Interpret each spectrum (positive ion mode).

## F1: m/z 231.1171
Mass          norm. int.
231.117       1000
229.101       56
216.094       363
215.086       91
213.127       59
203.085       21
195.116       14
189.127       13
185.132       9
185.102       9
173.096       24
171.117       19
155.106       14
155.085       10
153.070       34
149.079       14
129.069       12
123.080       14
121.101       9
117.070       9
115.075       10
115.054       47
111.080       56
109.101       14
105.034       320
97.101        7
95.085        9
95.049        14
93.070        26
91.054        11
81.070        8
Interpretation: Composition C18H15+; not identified further. tR 274 s.
Peaks: 93.070 C7H9+ | 115.054 C9H7+ | 153.070 C12H9+ (C6H6 lost) | 203.085 C16H11+ (C2H4 lost) | 215.086 C17H11+ (CH4 lost) | 216.094 C17H12+• | 231.117 precursor

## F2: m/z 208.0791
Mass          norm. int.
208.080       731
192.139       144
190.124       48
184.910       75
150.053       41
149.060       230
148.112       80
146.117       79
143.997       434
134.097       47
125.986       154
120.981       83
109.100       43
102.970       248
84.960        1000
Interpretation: No annotation. tR 276 s.

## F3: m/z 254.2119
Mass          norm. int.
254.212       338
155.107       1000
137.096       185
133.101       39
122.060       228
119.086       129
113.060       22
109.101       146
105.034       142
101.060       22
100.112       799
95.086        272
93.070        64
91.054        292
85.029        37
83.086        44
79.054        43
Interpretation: Composition C15H28NO2+; not identified further. tR 277 s.
Peaks: 79.054 C6H7+ | 83.086 C6H11+ | 91.054 C7H7+ | 93.070 C7H9+ | 95.086 C7H11+ | 100.112 C6H14N+ | 105.034 C7H5O+ | 109.101 C8H13+ | 119.086 C9H11+ | 122.060 C7H8NO+ | 137.096 C9H13O+ | 155.107 C9H15O2+ (C6H13N lost) | 254.212 precursor

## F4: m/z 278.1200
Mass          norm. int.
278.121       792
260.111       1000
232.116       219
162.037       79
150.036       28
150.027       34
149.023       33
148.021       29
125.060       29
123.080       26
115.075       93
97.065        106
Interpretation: C15H20NO2S+; most likely C15H19NO2S as [M+H]+. No structure assigned. Likely class: Benzothiazoles. tR 283 s.
Ranked candidates for C15H19NO2S [M+H]+: O=C(O)CCCCCCCc1nc2ccccc2s1 (in silico) 18% | not listed 82%
Peaks: 97.065 C6H9O+ | 115.075 C6H11O2+ | 162.037 C9H8NS+ | 232.116 C14H18NS+ (CH2O2 lost) | 260.111 C15H18NOS+ (H2O lost) | 278.121 precursor

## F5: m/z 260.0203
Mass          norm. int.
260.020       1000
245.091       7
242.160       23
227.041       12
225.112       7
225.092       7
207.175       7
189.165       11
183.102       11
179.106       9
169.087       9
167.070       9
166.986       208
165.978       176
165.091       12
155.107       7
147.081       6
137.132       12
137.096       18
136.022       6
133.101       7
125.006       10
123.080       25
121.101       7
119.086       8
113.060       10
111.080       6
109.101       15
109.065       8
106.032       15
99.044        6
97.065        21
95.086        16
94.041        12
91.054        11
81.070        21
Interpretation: C13H10NOS2+; most likely C13H9NOS2 as [M+H]+. No structure assigned. Likely class: Benzothiazoles. tR 284 s.
Ranked candidates for C13H9NOS2 [M+H]+: 4-(1,3-benzothiazol-2-ylsulfanyl)phenol, Oc1ccc(Sc2nc3ccccc3s2)cc1 30% | 2-(1,3-benzothiazol-2-ylsulfanyl)phenol, Oc1ccccc1Sc1nc2ccccc2s1 5% | not listed 65%
Peaks: 91.054 C7H7+ | 125.006 C6H5OS+ | 165.978 C7H4NS2+ (C6H6O lost) | 166.986 C7H5NS2+• | 260.020 precursor

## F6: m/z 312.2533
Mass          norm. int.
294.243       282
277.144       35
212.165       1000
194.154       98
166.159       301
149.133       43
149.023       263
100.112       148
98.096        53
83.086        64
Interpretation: C18H34NO3+; most likely C18H33NO3 as [M+H]+. No structure assigned. tR 284 s.
Ranked candidates for C18H33NO3 [M+H]+: O=C(O)CCCCCCCCCCC(=O)NC1CCCCC1 (in silico) 11% | not listed 89%
Peaks: 83.086 C6H11+ | 98.096 C6H12N+ | 100.112 C6H14N+ | 149.133 C11H17+ | 166.159 C11H20N+ | 194.154 C12H20NO+ | 212.165 C12H22NO2+ | 294.243 C18H32NO2+ (H2O lost)

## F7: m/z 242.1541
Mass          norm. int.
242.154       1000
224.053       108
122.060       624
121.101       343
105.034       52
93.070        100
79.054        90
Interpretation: Composition C16H20NO+; not identified further. tR 286 s.
Peaks: 79.054 C6H7+ | 93.070 C7H9+ | 105.034 C7H5O+ | 121.101 C9H13+ | 122.060 C7H8NO+ | 242.154 precursor

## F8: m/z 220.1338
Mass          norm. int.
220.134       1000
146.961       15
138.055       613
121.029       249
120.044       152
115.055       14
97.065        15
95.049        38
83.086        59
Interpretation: C13H18NO2+; most likely C13H17NO2 as [M+H]+. No structure assigned. tR 287 s.
Ranked candidates for C13H17NO2 [M+H]+: N-cyclohexyl-4-hydroxybenzamide, O=C(NC1CCCCC1)c1ccc(O)cc1 9% | N-cyclohexyl-2-hydroxybenzamide, O=C(NC1CCCCC1)c1ccccc1O 8% | not listed 83%
Peaks: 83.086 C6H11+ | 95.049 C6H7O+ | 120.044 C7H6NO+ | 121.029 C7H5O2+ (C6H13N lost) | 138.055 C7H8NO2+ (C6H10 lost) | 220.134 precursor

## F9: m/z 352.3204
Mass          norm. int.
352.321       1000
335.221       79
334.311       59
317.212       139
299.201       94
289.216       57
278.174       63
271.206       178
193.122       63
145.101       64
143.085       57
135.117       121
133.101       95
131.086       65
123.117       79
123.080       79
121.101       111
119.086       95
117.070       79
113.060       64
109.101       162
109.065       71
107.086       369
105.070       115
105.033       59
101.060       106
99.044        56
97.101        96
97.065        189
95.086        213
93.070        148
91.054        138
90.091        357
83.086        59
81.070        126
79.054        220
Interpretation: Tentative composition C22H42NO2+. tR 288 s.
Peaks: 79.054 C6H7+ | 81.070 C6H9+ | 83.086 C6H11+ | 90.091 C4H12NO+ | 91.054 C7H7+ | 93.070 C7H9+ | 95.086 C7H11+ | 97.065 C6H9O+ | 97.101 C7H13+ | 99.044 C5H7O2+ | 101.060 C5H9O2+ | 105.033 C7H5O+ | 105.070 C8H9+ | 107.086 C8H11+ | 109.065 C7H9O+ | 109.101 C8H13+ | 113.060 C6H9O2+ | 117.070 C9H9+ | 119.086 C9H11+ | 121.101 C9H13+ | 123.117 C9H15+ | 131.086 C10H11+ | 133.101 C10H13+ | 135.117 C10H15+ | 143.085 C11H11+ | 145.101 C11H13+ | 193.122 C12H17O2+ | 334.311 C22H40NO+ (H2O lost) | 352.321 precursor

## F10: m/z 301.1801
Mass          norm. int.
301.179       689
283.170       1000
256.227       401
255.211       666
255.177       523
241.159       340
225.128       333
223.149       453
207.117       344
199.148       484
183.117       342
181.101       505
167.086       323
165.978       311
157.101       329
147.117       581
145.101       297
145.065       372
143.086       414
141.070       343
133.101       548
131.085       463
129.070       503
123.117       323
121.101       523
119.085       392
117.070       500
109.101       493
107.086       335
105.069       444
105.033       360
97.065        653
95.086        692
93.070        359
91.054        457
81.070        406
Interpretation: Composition C19H25O3+; not identified further. tR 288 s.
Peaks: 81.070 C6H9+ | 91.054 C7H7+ | 93.070 C7H9+ | 95.086 C7H11+ | 97.065 C6H9O+ | 105.033 C7H5O+ | 105.069 C8H9+ | 107.086 C8H11+ | 109.101 C8H13+ | 117.070 C9H9+ | 119.085 C9H11+ | 121.101 C9H13+ | 123.117 C9H15+ | 129.070 C10H9+ | 131.085 C10H11+ | 133.101 C10H13+ | 141.070 C11H9+ | 143.086 C11H11+ | 145.065 C10H9O+ | 145.101 C11H13+ | 147.117 C11H15+ | 157.101 C12H13+ | 167.086 C13H11+ | 181.101 C14H13+ | 183.117 C14H15+ | 199.148 C15H19+ | 207.117 C16H15+ (C3H10O3 lost) | 223.149 C17H19+ (C2H6O3 lost) | 225.128 C16H17O+ (C3H8O2 lost) | 241.159 C17H21O+ (C2H4O2 lost) | 283.170 C19H23O2+ (H2O lost) | 301.179 precursor

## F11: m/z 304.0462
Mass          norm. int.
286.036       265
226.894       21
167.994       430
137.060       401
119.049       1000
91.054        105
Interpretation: C15H14NO2S2+; most likely C15H13NO2S2 as [M+H]+. No structure assigned. Likely class: Benzothiazoles. tR 289 s.
Peaks: 91.054 C7H7+ | 119.049 C8H7O+ | 137.060 C8H9O2+ | 167.994 C7H6NS2+ | 286.036 C15H12NOS2+ (H2O lost)

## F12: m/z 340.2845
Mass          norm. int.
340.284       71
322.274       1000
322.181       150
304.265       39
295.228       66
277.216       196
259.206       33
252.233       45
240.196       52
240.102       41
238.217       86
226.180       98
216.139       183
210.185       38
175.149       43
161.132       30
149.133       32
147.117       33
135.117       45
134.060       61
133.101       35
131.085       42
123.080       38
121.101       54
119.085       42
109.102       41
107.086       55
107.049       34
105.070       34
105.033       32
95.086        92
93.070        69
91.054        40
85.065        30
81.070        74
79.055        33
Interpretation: Composition C20H38NO3+; not identified further. tR 289 s.
Peaks: 81.070 C6H9+ | 91.054 C7H7+ | 93.070 C7H9+ | 95.086 C7H11+ | 107.086 C8H11+ | 109.102 C8H13+ | 119.085 C9H11+ | 121.101 C9H13+ | 131.085 C10H11+ | 134.060 C8H8NO+ | 135.117 C10H15+ | 175.149 C13H19+ | 226.180 C13H24NO2+ | 238.217 C15H28NO+ | 240.196 C14H26NO2+ | 252.233 C16H30NO+ (C4H8O2 lost) | 277.216 C18H29O2+ (C2H9NO lost) | 295.228 C18H31O3+ (C2H7N lost) | 322.274 C20H36NO2+ (H2O lost) | 340.284 precursor

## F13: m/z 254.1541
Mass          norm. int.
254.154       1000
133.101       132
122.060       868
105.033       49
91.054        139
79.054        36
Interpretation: Composition C17H20NO+; not identified further. Likely class: Benzene and substituted derivatives. tR 289 s.
Peaks: 79.054 C6H7+ | 91.054 C7H7+ | 105.033 C7H5O+ | 122.060 C7H8NO+ | 133.101 C10H13+ | 254.154 precursor

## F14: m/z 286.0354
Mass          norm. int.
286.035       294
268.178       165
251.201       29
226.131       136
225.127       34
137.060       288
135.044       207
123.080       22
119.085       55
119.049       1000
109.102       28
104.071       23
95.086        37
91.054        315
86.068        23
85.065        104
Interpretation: Composition C15H12NOS2+; not identified further. Another ion of the same compound would help confirm this. tR 290 s.
Peaks: 91.054 C7H7+ | 119.049 C8H7O+ | 286.035 precursor

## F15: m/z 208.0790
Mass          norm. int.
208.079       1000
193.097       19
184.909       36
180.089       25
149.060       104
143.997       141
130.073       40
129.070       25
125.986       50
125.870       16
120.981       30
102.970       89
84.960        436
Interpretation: Unknown. tR 290 s.

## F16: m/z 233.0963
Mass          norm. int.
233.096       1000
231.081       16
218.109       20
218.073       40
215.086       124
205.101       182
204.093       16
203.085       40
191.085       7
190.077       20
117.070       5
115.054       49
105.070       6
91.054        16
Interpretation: Composition C17H13O+; not identified further. tR 292 s.
Peaks: 91.054 C7H7+ | 115.054 C9H7+ | 190.077 C15H10+• | 203.085 C16H11+ (CH2O lost) | 205.101 C16H13+ (CO lost) | 215.086 C17H11+ (H2O lost) | 218.073 C16H10O+• | 233.096 precursor

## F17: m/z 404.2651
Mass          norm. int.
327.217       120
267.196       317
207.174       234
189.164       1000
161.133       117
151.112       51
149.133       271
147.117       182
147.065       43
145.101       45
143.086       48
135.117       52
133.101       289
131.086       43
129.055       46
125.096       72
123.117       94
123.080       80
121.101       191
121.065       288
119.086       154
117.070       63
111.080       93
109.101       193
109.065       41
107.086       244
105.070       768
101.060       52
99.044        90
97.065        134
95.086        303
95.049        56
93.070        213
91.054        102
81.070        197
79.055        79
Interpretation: C20H38NO7+; most likely C20H34O7 as [M+NH4]+. No structure assigned. tR 292 s.
Peaks: 79.055 C6H7+ | 81.070 C6H9+ | 91.054 C7H7+ | 93.070 C7H9+ | 95.049 C6H7O+ | 95.086 C7H11+ | 97.065 C6H9O+ | 99.044 C5H7O2+ | 101.060 C5H9O2+ | 105.070 C8H9+ | 107.086 C8H11+ | 109.065 C7H9O+ | 109.101 C8H13+ | 111.080 C7H11O+ | 117.070 C9H9+ | 119.086 C9H11+ | 121.065 C8H9O+ | 121.101 C9H13+ | 123.117 C9H15+ | 125.096 C8H13O+ | 129.055 C6H9O3+ | 131.086 C10H11+ | 133.101 C10H13+ | 135.117 C10H15+ | 143.086 C11H11+ | 145.101 C11H13+ | 147.065 C6H11O4+ | 147.117 C11H15+ | 149.133 C11H17+ | 151.112 C10H15O+ | 161.133 C12H17+ | 189.164 C14H21+ | 207.174 C14H23O+ | 267.196 C16H27O3+ | 327.217 C18H31O5+ (C2H7NO2 lost)

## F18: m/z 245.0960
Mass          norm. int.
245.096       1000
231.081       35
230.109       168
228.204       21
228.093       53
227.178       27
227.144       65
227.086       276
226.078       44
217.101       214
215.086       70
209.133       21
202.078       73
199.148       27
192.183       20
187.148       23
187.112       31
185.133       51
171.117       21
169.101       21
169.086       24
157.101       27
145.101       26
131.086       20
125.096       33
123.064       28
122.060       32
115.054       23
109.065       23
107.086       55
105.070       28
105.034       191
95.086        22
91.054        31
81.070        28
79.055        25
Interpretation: Composition C18H13O+; not identified further. tR 293 s.
Peaks: 79.055 C6H7+ | 91.054 C7H7+ | 105.034 C7H5O+ | 115.054 C9H7+ | 202.078 C16H10+• | 215.086 C17H11+ (CH2O lost) | 217.101 C17H13+ (CO lost) | 226.078 C18H10+• | 227.086 C18H11+ (H2O lost) | 228.093 C18H12+• | 231.081 C17H11O+ (CH2 lost) | 245.096 precursor

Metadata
Species: Marinobacter
Instrument: Q Exactive
Study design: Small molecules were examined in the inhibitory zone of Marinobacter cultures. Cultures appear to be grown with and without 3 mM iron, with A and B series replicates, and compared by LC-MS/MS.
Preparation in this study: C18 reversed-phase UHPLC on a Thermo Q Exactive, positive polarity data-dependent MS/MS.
Treatment: iron 3 mM
Data set: Bacterial inhibitory zone exp 20190118
Tags: bacteria
